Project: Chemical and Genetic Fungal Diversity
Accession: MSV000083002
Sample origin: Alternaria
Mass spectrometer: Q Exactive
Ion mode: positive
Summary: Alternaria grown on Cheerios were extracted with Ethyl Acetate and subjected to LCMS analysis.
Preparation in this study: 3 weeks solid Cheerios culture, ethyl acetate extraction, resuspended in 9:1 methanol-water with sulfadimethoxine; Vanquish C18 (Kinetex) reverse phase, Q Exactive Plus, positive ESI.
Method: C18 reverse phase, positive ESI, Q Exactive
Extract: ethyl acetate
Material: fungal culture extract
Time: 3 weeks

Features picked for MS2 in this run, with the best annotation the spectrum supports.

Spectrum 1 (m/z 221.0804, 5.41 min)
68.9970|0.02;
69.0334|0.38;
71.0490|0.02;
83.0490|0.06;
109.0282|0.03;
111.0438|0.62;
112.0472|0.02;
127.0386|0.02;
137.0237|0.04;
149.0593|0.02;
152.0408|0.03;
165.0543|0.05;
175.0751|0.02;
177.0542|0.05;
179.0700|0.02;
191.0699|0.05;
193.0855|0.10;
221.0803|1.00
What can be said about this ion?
Ion formula C12H13O4+; adduct and structure open.
Peak assignments: 69.0334 C4H5O+; 83.0490 C5H7O+; 109.0282 C6H5O2+; 111.0438 C6H7O2+; 137.0237 C7H5O3+ (loss of C5H8O); 165.0543 C9H9O3+ (loss of C3H4O); 177.0542 C10H9O3+ (loss of C2H4O); 191.0699 C11H11O3+ (loss of CH2O); 193.0855 C11H13O3+ (loss of CO); 221.0803 C12H13O4+ (precursor)

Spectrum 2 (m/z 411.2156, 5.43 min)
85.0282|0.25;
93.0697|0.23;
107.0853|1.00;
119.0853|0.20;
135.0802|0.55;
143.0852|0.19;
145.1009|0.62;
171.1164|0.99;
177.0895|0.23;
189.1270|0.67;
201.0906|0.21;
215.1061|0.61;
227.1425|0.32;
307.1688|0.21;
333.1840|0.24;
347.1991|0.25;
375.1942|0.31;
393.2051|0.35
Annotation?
Ion formula C25H31O5+; adduct and structure open.
Peak assignments: 85.0282 C4H5O2+; 93.0697 C7H9+; 107.0853 C8H11+; 119.0853 C9H11+; 135.0802 C9H11O+; 143.0852 C11H11+; 145.1009 C11H13+; 171.1164 C13H15+; 189.1270 C13H17O+; 201.0906 C13H13O2+; 215.1061 C14H15O2+; 227.1425 C16H19O+; 307.1688 C21H23O2+; 333.1840 C23H25O2+ (loss of C2H6O3); 347.1991 C24H27O2+ (loss of CH2O2 + H2O); 375.1942 C25H27O3+ (loss of 2 H2O); 393.2051 C25H29O4+ (loss of H2O)

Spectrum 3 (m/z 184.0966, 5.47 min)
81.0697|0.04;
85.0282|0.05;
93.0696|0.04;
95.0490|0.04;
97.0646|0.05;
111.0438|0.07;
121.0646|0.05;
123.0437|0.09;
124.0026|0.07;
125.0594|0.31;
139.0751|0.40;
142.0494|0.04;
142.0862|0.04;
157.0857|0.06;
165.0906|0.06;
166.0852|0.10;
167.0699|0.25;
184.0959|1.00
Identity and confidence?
Ion formula C9H14NO3+; adduct and structure open.
Peak assignments: 81.0697 C6H9+; 85.0282 C4H5O2+ (loss of C5H9NO); 93.0696 C7H9+ (loss of C2H5NO3); 95.0490 C6H7O+ (loss of C3H7NO2); 97.0646 C6H9O+ (loss of C3H5NO2); 111.0438 C6H7O2+ (loss of C3H7NO); 121.0646 C8H9O+ (loss of CH5NO2); 123.0437 C7H7O2+ (loss of C2H7NO); 125.0594 C7H9O2+ (loss of C2H5NO); 139.0751 C8H11O2+ (loss of CH3NO); 142.0494 C6H8NO3+ (loss of C3H6); 142.0862 C7H12NO2+ (loss of C2H2O); 157.0857 C8H13O3+ (loss of HCN); 166.0852 C9H12NO2+ (loss of H2O); 167.0699 C9H11O3+ (loss of NH3); 184.0959 C9H14NO3+ (precursor)

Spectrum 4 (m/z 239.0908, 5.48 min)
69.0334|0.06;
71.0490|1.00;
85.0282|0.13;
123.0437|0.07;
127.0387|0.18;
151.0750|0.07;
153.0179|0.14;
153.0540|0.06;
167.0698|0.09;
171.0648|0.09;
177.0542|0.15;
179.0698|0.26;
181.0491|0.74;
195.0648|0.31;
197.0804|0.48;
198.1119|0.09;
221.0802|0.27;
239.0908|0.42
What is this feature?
Ion formula C12H15O5+; adduct and structure open.
Peak assignments: 69.0334 C4H5O+; 71.0490 C4H7O+; 85.0282 C4H5O2+; 123.0437 C7H7O2+; 127.0387 C6H7O3+; 151.0750 C9H11O2+ (loss of C3H4O3); 153.0179 C7H5O4+ (loss of C5H10O); 153.0540 C8H9O3+ (loss of C4H6O2); 167.0698 C9H11O3+ (loss of C3H4O2); 171.0648 C8H11O4+ (loss of C4H4O); 177.0542 C10H9O3+ (loss of C2H6O2); 179.0698 C10H11O3+ (loss of C2H4O2); 181.0491 C9H9O4+ (loss of C3H6O); 195.0648 C10H11O4+ (loss of C2H4O); 197.0804 C10H13O4+ (loss of C2H2O); 221.0802 C12H13O4+ (loss of H2O); 239.0908 C12H15O5+ (precursor)

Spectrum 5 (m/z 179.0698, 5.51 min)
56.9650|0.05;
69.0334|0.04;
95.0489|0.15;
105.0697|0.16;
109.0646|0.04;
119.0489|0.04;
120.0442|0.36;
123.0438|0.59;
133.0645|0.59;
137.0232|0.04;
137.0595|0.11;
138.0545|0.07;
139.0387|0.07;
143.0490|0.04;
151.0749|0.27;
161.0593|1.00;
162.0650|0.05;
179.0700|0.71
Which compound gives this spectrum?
Ion formula C10H11O3+; adduct and structure open.
Peak assignments: 69.0334 C4H5O+; 95.0489 C6H7O+ (loss of C4H4O2); 105.0697 C8H9+ (loss of C2H2O3); 109.0646 C7H9O+ (loss of C3H2O2); 123.0438 C7H7O2+ (loss of C3H4O); 133.0645 C9H9O+ (loss of CH2O2); 137.0232 C7H5O3+ (loss of C3H6); 137.0595 C8H9O2+ (loss of C2H2O); 139.0387 C7H7O3+ (loss of C3H4); 151.0749 C9H11O2+ (loss of CO); 161.0593 C10H9O2+ (loss of H2O); 179.0700 C10H11O3+ (precursor)
